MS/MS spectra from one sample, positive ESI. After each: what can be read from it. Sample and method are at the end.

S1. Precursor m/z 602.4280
71.086 14 C5H11+
85.101 10 C6H13+
87.044 61 C4H7O2+
89.060 15
103.039 100 C4H7O3+
121.065 14 C8H9O+
131.070 26 C6H11O3+
135.081 10 C9H11O+
175.097 11 C8H15O4+
333.281 24 C22H37O2+
Interpretation: C32H60NO9+; most likely C32H56O9 as [M+NH4]+. No structure assigned. Eluted at 877 s.
Ranked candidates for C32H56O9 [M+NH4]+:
- CCCCCCCCCCCCc1ccc(OCCOCCOCCOCCOCCOCCOCC(=O)O)cc1 (in silico), p=0.14
- something else, p=0.86

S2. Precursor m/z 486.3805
71.086 17 C5H11+
85.101 28 C6H13+
89.060 71
93.070 21 C7H9+
121.065 70 C8H9O+
133.086 49
165.091 39 C10H13O2+
209.118 18 C12H17O3+
315.181 100 C16H27O6+
469.354 19 C27H49O6+ (loss of NH3)
Interpretation: C27H52NO6+; most likely C27H48O6 as [M+NH4]+. No structure assigned. Eluted at 817 s.

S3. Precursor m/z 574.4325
71.086 19 C5H11+
85.101 26 C6H13+
89.060 100
121.065 43 C8H9O+
133.086 67
165.091 26 C10H13O2+
177.113 22
275.237 21 C19H31O+
319.263 30
403.234 29 C20H35O8+
Interpretation: C31H60NO8+; most likely C31H56O8 as [M+NH4]+. No structure assigned. Eluted at 814 s.
Ranked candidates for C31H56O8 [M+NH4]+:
- CCCCCCCCCCCc1ccc(OCCOCCOCCOCCOCCOCCOCCO)cc1 (in silico), p=0.15
- something else, p=0.85

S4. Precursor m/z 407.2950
83.086 24 C6H11+
95.086 12 C7H11+
173.096 17 C12H13O+
199.112 53 C14H15O+
237.128 39 C17H17O+
263.143 16 C19H19O+
265.159 28 C19H21O+
281.154 19 C19H21O2+
389.285 20 C28H37O+ (loss of H2O)
407.295 100 C28H39O2+ (precursor)
Interpretation: Ion formula C28H39O2+; adduct and structure open. Eluted at 834 s.

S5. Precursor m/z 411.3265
173.097 82 C12H13O+
175.112 28 C12H15O+
191.107 100 C12H15O2+
194.166 6
374.421 6
393.316 11 C28H41O+ (loss of H2O)
411.324 45 C28H43O2+ (precursor)
Interpretation: Ion formula C28H43O2+; adduct and structure open. Likely class: Steroids and steroid derivatives. Eluted at 923 s.

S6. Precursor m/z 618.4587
71.086 21 C5H11+
85.101 23 C6H13+
87.044 16 C4H7O2+
89.060 100
121.065 33 C8H9O+
133.086 70
165.091 21 C10H13O2+
177.113 18
275.237 22 C19H31O+
319.264 35 C21H35O2+
Interpretation: Level 3: related to the [M+NH4]+ ion of Nonoxynol-9, CCCCCCCCCc1ccc(OCCOCCOCCOCCOCCOCCOCCOCCOCCO)cc1, with -O (-15.9949 Da). (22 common, 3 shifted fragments) So [M+NH4]+ of C33H60O9. Most simply one oxygen fewer (a deoxy form), position undetermined. The formula is firmer than the structure. Eluted at 812 s.

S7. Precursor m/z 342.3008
81.070 7 C6H9+
86.060 21 C4H8NO+
95.086 8 C7H11+
102.055 16 C4H8NO2+
264.269 25 C18H34N+ (loss of C2H6O3)
265.253 7 C18H33O+ (loss of C2H7NO2)
282.279 41 C18H36NO+ (loss of C2H4O2)
300.290 16 C18H38NO2+ (loss of C2H2O)
324.290 12 C20H38NO2+ (loss of H2O)
342.301 100 C20H40NO3+ (precursor)
Interpretation: Ion formula C20H40NO3+; adduct and structure open. Eluted at 833 s.

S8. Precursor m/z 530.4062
85.102 28 C6H13+
89.060 100
93.070 23 C7H9+
121.065 81 C8H9O+
133.086 64
165.091 42 C10H13O2+
257.082 25
319.264 33
359.207 64 C18H31O7+
513.380 22 C29H53O7+ (loss of NH3)
Interpretation: C29H56NO7+; most likely C29H52O7 as [M+NH4]+. No structure assigned. Eluted at 814 s.

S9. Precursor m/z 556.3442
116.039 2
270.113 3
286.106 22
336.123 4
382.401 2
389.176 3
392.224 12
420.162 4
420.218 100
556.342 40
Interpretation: Unassigned. Eluted at 891 s.

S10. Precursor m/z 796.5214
81.070 22 C6H9+
107.086 20 C8H11+
111.081 19 C7H11O+
125.096 76 C8H13O+
143.071 23 C7H11O3+
167.107 35 C10H15O2+
181.123 100 C11H17O2+
185.117 21 C10H17O3+
199.133 54 C11H19O3+
796.527 28 C43H74NO12+ (precursor)
Interpretation: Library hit: Trinactin; C43H70O12; [M+NH4]+; CC1C(=O)OC(CC)CC2CCC(O2)C(C)C(=O)OC(C)CC2CCC(O2)C(C)C(=O)OC(CC)CC2CCC(O2)C(C)C(=O)OC(CC)CC2CCC1O2. Belongs to Phenylpropanoids and polyketides / Macrolides and analogues. Eluted at 897 s.

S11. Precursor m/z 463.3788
71.086 12 C5H11+
81.070 12 C6H9+
83.086 23 C6H11+
125.060 10 C7H9O2+
127.076 60 C7H11O2+
139.076 100 C8H11O2+
347.333 24 C24H43O+
417.373 12 C28H49O2+ (loss of CH2O2)
445.367 41 C29H49O3+ (loss of H2O)
463.374 29 C29H51O4+ (precursor)
Interpretation: Ion formula C29H51O4+; adduct and structure open. Eluted at 917 s.

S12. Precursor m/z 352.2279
93.070 5 C7H9+
189.079 5
202.087 4 C12H12NO2+
217.110 8 C13H15NO2+•
218.118 10 C13H16NO2+
240.139 4 C16H18NO+
268.133 58 C17H18NO2+ (loss of C6H12)
282.149 10 C18H20NO2+ (loss of C5H10)
283.157 19 C18H21NO2+•
352.228 100 C23H30NO2+ (precursor)
Interpretation: C23H30NO2+; most likely C23H29NO2 as [M+H]+. No structure assigned. Eluted at 849 s.

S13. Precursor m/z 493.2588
95.086 3
233.081 4
243.066 4 C14H11O4+
261.075 4
274.047 3
275.091 6 C15H15O5+
289.071 100 C15H13O6+
457.238 4 C30H33O4+ (loss of 2 H2O)
475.248 16 C30H35O5+ (loss of H2O)
493.259 8 C30H37O6+ (precursor)
Interpretation: Tentative composition C30H37O6+. Eluted at 823 s.

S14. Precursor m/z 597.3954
95.086 15 C7H11+
119.086 10 C9H11+
121.101 10 C9H13+
244.073 11 C14H12O4+•
257.081 18 C15H13O4+
259.097 71 C15H15O4+
283.096 16 C17H15O4+
393.207 15 C25H29O4+
461.269 35 C30H37O4+
597.395 100 C40H53O4+ (precursor)
Interpretation: Ion formula C40H53O4+; adduct and structure open. Likely class: Prenol lipids. Eluted at 916 s.

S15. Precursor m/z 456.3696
71.086 28 C5H11+
85.101 24 C6H13+
89.060 44
93.070 16 C7H9+
121.065 71 C8H9O+
133.086 20
142.123 19
165.091 38 C10H13O2+
209.118 10 C12H17O3+
271.154 100 C14H23O5+
Interpretation: C26H50NO5+; most likely C26H46O5 as [M+NH4]+. No structure assigned. Eluted at 833 s.

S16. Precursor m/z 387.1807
85.971 3
107.022 4
189.092 4 C12H13O2+
271.171 26 C18H23O2+
313.179 19 C20H25O3+ (loss of C2H2O3)
341.176 100 C21H25O4+ (loss of CH2O2)
387.182 24 C22H27O6+ (precursor)
Interpretation: Ion formula C22H27O6+; adduct and structure open. Eluted at 921 s.

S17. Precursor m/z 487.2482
186.104 11 C13H14O+•
215.107 8 C14H15O2+
239.107 10 C16H15O2+
357.149 19 C24H21O3+
383.164 9 C26H23O3+
385.143 12 C25H21O4+
398.188 19 C27H26O3+•
399.197 12 C27H27O3+ (loss of C4H8O2)
427.189 31 C28H27O4+ (loss of C3H8O)
469.238 100 C31H33O4+ (loss of H2O)
Interpretation: Tentative composition C31H35O5+. Eluted at 801 s.

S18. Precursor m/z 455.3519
95.086 16 C7H11+
119.086 14 C9H11+
135.117 15 C10H15+
189.164 30 C14H21+
207.175 63 C14H23O+
229.159 58 C16H21O+
233.154 22 C15H21O2+
247.170 20 C16H23O2+
437.343 29 C30H45O2+ (loss of H2O)
455.353 100 C30H47O3+ (precursor)
Interpretation: Ion formula C30H47O3+; adduct and structure open. Likely class: Prenol lipids. Eluted at 824 s.

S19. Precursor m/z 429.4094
81.070 67 C6H9+
93.070 39 C7H9+
95.086 100 C7H11+
107.086 59 C8H11+
109.101 79 C8H13+
121.101 44 C9H13+
123.117 44 C9H15+
135.117 40 C10H15+
149.133 48 C11H17+
163.148 22 C12H19+
Interpretation: C30H53O+; most likely C30H52O as [M+H]+. No structure assigned. Eluted at 839 s.
Ranked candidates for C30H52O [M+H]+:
- Diplopterol, CC(C)(O)C1CCC2(C)C1CCC1(C)C2CCC2C3(C)CCCC(C)(C)C3CCC21C, p=0.11
- Ambrein, C=C1CCCC(C)(C)C1CCC(C)=CCCC1C(C)(O)CCC2C(C)(C)CCCC21C, p=0.05
- moretan-29-ol, CC(CO)C1CCC2(C)C1CCC1(C)C2CCC2C3(C)CCCC(C)(C)C3CCC21C, p=0.05
- something else, p=0.79

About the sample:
Source given for the study: Solanum lycopersicum
MS platform: Q Exactive
Preparation in this study: Extraction with methanol-water (1:1), amitriptyline internal standard, Scherzo column, Q Exactive, positive electrospray ionization.
Method: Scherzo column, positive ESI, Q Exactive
Material: soil
Extract: methanol-water (1:1)
Project: Tomato Endophyte Positive Mode
